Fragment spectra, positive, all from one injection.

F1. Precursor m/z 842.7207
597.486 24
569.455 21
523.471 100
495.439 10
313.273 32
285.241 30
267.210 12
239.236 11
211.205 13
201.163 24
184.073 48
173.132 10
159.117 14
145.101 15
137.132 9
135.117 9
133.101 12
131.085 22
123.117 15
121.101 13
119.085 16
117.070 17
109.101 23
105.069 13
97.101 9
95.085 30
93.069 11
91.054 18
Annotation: [M+NH4]+ of TG 50:5, C53H92O6 (rule-based lipid annotation). Sum composition; the individual chains are not resolved. RT 4188 s.
Annotated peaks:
- m/z 91.054 C7H7+
- m/z 93.069 C7H9+
- m/z 95.085 C7H11+
- m/z 97.101 C7H13+
- m/z 105.069 C8H9+
- m/z 109.101 C8H13+
- m/z 117.070 C9H9+
- m/z 119.085 C9H11+
- m/z 121.101 C9H13+
- m/z 123.117 C9H15+
- m/z 131.085 C10H11+
- m/z 133.101 C10H13+
- m/z 135.117 C10H15+
- m/z 137.132 C10H17+
- m/z 145.101 C11H13+
- m/z 159.117 C12H15+
- m/z 173.132 C13H17+
- m/z 201.163 C15H21+
- m/z 211.205 C14H27O+
- m/z 239.236 C16H31O+
- m/z 267.210 C20H27+
- m/z 285.241 C17H33O3+
- m/z 313.273 C19H37O3+
- m/z 495.439 C31H59O4+
- m/z 523.471 C33H63O4+
- m/z 569.455 C37H61O4+
- m/z 597.486 C39H65O4+

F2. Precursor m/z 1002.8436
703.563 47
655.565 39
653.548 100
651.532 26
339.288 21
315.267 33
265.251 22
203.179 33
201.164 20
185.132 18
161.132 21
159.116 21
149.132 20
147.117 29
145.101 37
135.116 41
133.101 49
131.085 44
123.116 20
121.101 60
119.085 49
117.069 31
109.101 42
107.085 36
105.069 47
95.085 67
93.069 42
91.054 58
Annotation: [M+NH4]+ of TG 62:9, C65H108O6 (rule-based lipid annotation). RT 4299 s.
Annotated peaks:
- m/z 91.054 C7H7+
- m/z 93.069 C7H9+
- m/z 95.085 C7H11+
- m/z 105.069 C8H9+
- m/z 107.085 C8H11+
- m/z 109.101 C8H13+
- m/z 117.069 C9H9+
- m/z 119.085 C9H11+
- m/z 121.101 C9H13+
- m/z 123.116 C9H15+
- m/z 131.085 C10H11+
- m/z 133.101 C10H13+
- m/z 135.116 C10H15+
- m/z 145.101 C11H13+
- m/z 147.117 C11H15+
- m/z 149.132 C11H17+
- m/z 159.116 C12H15+
- m/z 161.132 C12H17+
- m/z 185.132 C14H17+
- m/z 201.164 C15H21+
- m/z 203.179 C15H23+
- m/z 265.251 C18H33O+
- m/z 315.267 C22H35O+
- m/z 339.288 C21H39O3+
- m/z 651.532 C43H71O4+
- m/z 653.548 C43H73O4+
- m/z 655.565 C43H75O4+
- m/z 703.563 C47H75O4+

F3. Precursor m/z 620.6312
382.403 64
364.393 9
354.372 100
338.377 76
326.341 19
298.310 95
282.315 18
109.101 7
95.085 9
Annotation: The ion is C41H82NO2+. Confidence 0.97. RT 4298 s.
Annotated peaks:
- m/z 95.085 C7H11+
- m/z 109.101 C8H13+
- m/z 282.315 C19H40N+
- m/z 298.310 C19H40NO+
- m/z 326.341 C21H44NO+
- m/z 338.377 C23H48N+
- m/z 354.372 C23H48NO+
- m/z 364.393 C25H50N+
- m/z 382.403 C25H52NO+

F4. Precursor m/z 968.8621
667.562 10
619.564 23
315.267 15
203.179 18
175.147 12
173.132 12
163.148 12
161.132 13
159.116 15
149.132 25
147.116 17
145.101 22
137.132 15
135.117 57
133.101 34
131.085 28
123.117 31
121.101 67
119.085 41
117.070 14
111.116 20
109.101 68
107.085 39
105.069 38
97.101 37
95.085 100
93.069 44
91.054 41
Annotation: [M+NH4]+ of TG 59:5, C62H110O6 (rule-based lipid annotation). RT 4371 s.
Annotated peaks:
- m/z 91.054 C7H7+
- m/z 93.069 C7H9+
- m/z 95.085 C7H11+
- m/z 97.101 C7H13+
- m/z 105.069 C8H9+
- m/z 107.085 C8H11+
- m/z 109.101 C8H13+
- m/z 111.116 C8H15+
- m/z 117.070 C9H9+
- m/z 119.085 C9H11+
- m/z 121.101 C9H13+
- m/z 123.117 C9H15+
- m/z 131.085 C10H11+
- m/z 133.101 C10H13+
- m/z 135.117 C10H15+
- m/z 137.132 C10H17+
- m/z 145.101 C11H13+
- m/z 147.116 C11H15+
- m/z 149.132 C11H17+
- m/z 159.116 C12H15+
- m/z 161.132 C12H17+
- m/z 163.148 C12H19+
- m/z 173.132 C13H17+
- m/z 175.147 C13H19+
- m/z 203.179 C15H23+
- m/z 315.267 C22H35O+
- m/z 619.564 C40H75O4+
- m/z 667.562 C44H75O4+

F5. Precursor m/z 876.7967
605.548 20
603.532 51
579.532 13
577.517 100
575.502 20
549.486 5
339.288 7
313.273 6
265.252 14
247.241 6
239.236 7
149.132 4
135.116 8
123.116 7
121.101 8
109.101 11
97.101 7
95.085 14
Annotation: triacylglycerol; TG 52:2; C55H102O6; [M+NH4]+. RT 4346 s.
Annotated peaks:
- m/z 95.085 C7H11+
- m/z 97.101 C7H13+
- m/z 109.101 C8H13+
- m/z 121.101 C9H13+
- m/z 123.116 C9H15+
- m/z 135.116 C10H15+
- m/z 149.132 C11H17+
- m/z 239.236 C16H31O+
- m/z 247.241 C18H31+
- m/z 265.252 C18H33O+
- m/z 313.273 C19H37O3+
- m/z 339.288 C21H39O3+
- m/z 549.486 C35H65O4+
- m/z 575.502 C37H67O4+
- m/z 577.517 C37H69O4+
- m/z 579.532 C37H71O4+
- m/z 603.532 C39H71O4+
- m/z 605.548 C39H73O4+

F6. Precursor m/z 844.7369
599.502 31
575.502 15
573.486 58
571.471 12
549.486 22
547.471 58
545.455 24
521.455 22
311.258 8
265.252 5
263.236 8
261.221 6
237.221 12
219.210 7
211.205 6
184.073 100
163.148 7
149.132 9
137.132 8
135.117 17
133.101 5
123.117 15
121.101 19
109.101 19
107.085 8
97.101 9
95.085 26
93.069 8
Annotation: Lipid: TG 50:4 (C53H94O6, [M+NH4]+). Only the total of carbons and double bonds is known. RT 4200 s.
Annotated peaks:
- m/z 93.069 C7H9+
- m/z 95.085 C7H11+
- m/z 97.101 C7H13+
- m/z 107.085 C8H11+
- m/z 109.101 C8H13+
- m/z 121.101 C9H13+
- m/z 123.117 C9H15+
- m/z 133.101 C10H13+
- m/z 135.117 C10H15+
- m/z 137.132 C10H17+
- m/z 149.132 C11H17+
- m/z 163.148 C12H19+
- m/z 211.205 C14H27O+
- m/z 219.210 C16H27+
- m/z 237.221 C16H29O+
- m/z 261.221 C18H29O+
- m/z 263.236 C18H31O+
- m/z 265.252 C18H33O+
- m/z 311.258 C19H35O3+
- m/z 521.455 C33H61O4+
- m/z 545.455 C35H61O4+
- m/z 547.471 C35H63O4+
- m/z 549.486 C35H65O4+
- m/z 571.471 C37H63O4+
- m/z 573.486 C37H65O4+
- m/z 575.502 C37H67O4+
- m/z 599.502 C39H67O4+

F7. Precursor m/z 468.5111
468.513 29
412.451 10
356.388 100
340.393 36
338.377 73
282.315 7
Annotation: The ion is C31H66NO+. Confidence 0.97. RT 4253 s.
Annotated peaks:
- m/z 282.315 C19H40N+
- m/z 338.377 C23H48N+
- m/z 340.393 C23H50N+
- m/z 356.388 C23H50NO+
- m/z 412.451 C27H58NO+
- m/z 468.513 C31H66NO+ precursor

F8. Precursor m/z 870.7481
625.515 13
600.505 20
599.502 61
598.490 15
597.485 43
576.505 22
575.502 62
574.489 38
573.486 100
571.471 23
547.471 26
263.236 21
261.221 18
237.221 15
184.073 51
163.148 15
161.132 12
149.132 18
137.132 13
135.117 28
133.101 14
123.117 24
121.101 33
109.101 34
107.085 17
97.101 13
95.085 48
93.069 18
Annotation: Level 3: TG 52:5 | C55H96O6 | [M+NH4]+. RT 4207 s.
Annotated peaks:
- m/z 93.069 C7H9+
- m/z 95.085 C7H11+
- m/z 97.101 C7H13+
- m/z 107.085 C8H11+
- m/z 109.101 C8H13+
- m/z 121.101 C9H13+
- m/z 123.117 C9H15+
- m/z 133.101 C10H13+
- m/z 135.117 C10H15+
- m/z 137.132 C10H17+
- m/z 149.132 C11H17+
- m/z 161.132 C12H17+
- m/z 163.148 C12H19+
- m/z 237.221 C16H29O+
- m/z 261.221 C18H29O+
- m/z 263.236 C18H31O+
- m/z 547.471 C35H63O4+
- m/z 571.471 C37H63O4+
- m/z 573.486 C37H65O4+
- m/z 575.502 C37H67O4+
- m/z 597.485 C39H65O4+
- m/z 599.502 C39H67O4+
- m/z 625.515 C41H69O4+

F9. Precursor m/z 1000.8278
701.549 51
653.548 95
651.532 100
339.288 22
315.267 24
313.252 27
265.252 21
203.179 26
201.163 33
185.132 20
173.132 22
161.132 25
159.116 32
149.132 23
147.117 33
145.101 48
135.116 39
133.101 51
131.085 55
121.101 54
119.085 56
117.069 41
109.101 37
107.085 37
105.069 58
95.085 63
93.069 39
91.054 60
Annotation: triacylglycerol; TG 62:10; C65H106O6; [M+NH4]+. RT 4263 s.
Annotated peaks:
- m/z 91.054 C7H7+
- m/z 93.069 C7H9+
- m/z 95.085 C7H11+
- m/z 105.069 C8H9+
- m/z 107.085 C8H11+
- m/z 109.101 C8H13+
- m/z 117.069 C9H9+
- m/z 119.085 C9H11+
- m/z 121.101 C9H13+
- m/z 131.085 C10H11+
- m/z 133.101 C10H13+
- m/z 135.116 C10H15+
- m/z 145.101 C11H13+
- m/z 147.117 C11H15+
- m/z 149.132 C11H17+
- m/z 159.116 C12H15+
- m/z 161.132 C12H17+
- m/z 173.132 C13H17+
- m/z 185.132 C14H17+
- m/z 201.163 C15H21+
- m/z 203.179 C15H23+
- m/z 265.252 C18H33O+
- m/z 313.252 C22H33O+
- m/z 315.267 C22H35O+
- m/z 339.288 C21H39O3+
- m/z 651.532 C43H71O4+
- m/z 653.548 C43H73O4+
- m/z 701.549 C47H73O4+

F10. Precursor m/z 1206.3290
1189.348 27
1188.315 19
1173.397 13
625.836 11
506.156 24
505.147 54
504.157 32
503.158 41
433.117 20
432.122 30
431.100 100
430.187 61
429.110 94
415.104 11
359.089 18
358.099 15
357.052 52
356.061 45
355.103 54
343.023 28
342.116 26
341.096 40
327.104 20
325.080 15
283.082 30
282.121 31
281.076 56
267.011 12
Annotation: No confident match or formula. RT 4227 s.

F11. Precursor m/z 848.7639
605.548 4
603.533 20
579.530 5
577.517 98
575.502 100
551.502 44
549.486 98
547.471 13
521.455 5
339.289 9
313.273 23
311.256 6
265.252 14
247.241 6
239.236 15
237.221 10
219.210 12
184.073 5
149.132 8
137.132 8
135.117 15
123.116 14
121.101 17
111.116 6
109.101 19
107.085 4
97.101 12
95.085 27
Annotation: triacylglycerol; TG 50:2; C53H98O6; [M+NH4]+. RT 4304 s.
Annotated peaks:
- m/z 95.085 C7H11+
- m/z 97.101 C7H13+
- m/z 107.085 C8H11+
- m/z 109.101 C8H13+
- m/z 111.116 C8H15+
- m/z 121.101 C9H13+
- m/z 123.116 C9H15+
- m/z 135.117 C10H15+
- m/z 137.132 C10H17+
- m/z 149.132 C11H17+
- m/z 219.210 C16H27+
- m/z 237.221 C16H29O+
- m/z 239.236 C16H31O+
- m/z 247.241 C18H31+
- m/z 265.252 C18H33O+
- m/z 311.256 C19H35O3+
- m/z 313.273 C19H37O3+
- m/z 339.289 C21H39O3+
- m/z 521.455 C33H61O4+
- m/z 547.471 C35H63O4+
- m/z 549.486 C35H65O4+
- m/z 551.502 C35H67O4+
- m/z 575.502 C37H67O4+
- m/z 577.517 C37H69O4+
- m/z 579.530 C37H71O4+
- m/z 603.533 C39H71O4+
- m/z 605.548 C39H73O4+

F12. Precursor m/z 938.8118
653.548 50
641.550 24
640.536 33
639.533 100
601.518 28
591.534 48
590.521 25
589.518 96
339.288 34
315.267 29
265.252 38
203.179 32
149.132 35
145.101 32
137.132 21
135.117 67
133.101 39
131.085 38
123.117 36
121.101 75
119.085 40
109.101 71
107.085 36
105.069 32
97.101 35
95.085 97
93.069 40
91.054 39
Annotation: [M+NH4]+ of TG 57:6, C60H104O6 (rule-based lipid annotation). RT 4293 s.
Annotated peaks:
- m/z 91.054 C7H7+
- m/z 93.069 C7H9+
- m/z 95.085 C7H11+
- m/z 97.101 C7H13+
- m/z 105.069 C8H9+
- m/z 107.085 C8H11+
- m/z 109.101 C8H13+
- m/z 119.085 C9H11+
- m/z 121.101 C9H13+
- m/z 123.117 C9H15+
- m/z 131.085 C10H11+
- m/z 133.101 C10H13+
- m/z 135.117 C10H15+
- m/z 137.132 C10H17+
- m/z 145.101 C11H13+
- m/z 149.132 C11H17+
- m/z 203.179 C15H23+
- m/z 265.252 C18H33O+
- m/z 315.267 C22H35O+
- m/z 339.288 C21H39O3+
- m/z 589.518 C38H69O4+
- m/z 591.534 C38H71O4+
- m/z 601.518 C39H69O4+
- m/z 639.533 C42H71O4+
- m/z 641.550 C42H73O4+
- m/z 653.548 C43H73O4+

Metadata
Species: Homo sapiens
Acquired on: LTQ Orbitrap Velos
Study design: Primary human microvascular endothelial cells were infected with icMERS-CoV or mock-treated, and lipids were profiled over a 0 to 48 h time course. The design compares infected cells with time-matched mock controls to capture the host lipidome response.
Method: lipidomics, positive mode, HSS T3 column, LTQ Orbitrap Velos
Material: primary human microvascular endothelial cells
Extract: MPLEx chloroform phase (lipids)
Time: 24 h
Treatment: icMERS-CoV infection
Data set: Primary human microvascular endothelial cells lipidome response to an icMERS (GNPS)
Tags: omics, lipidomics, MERS-CoV
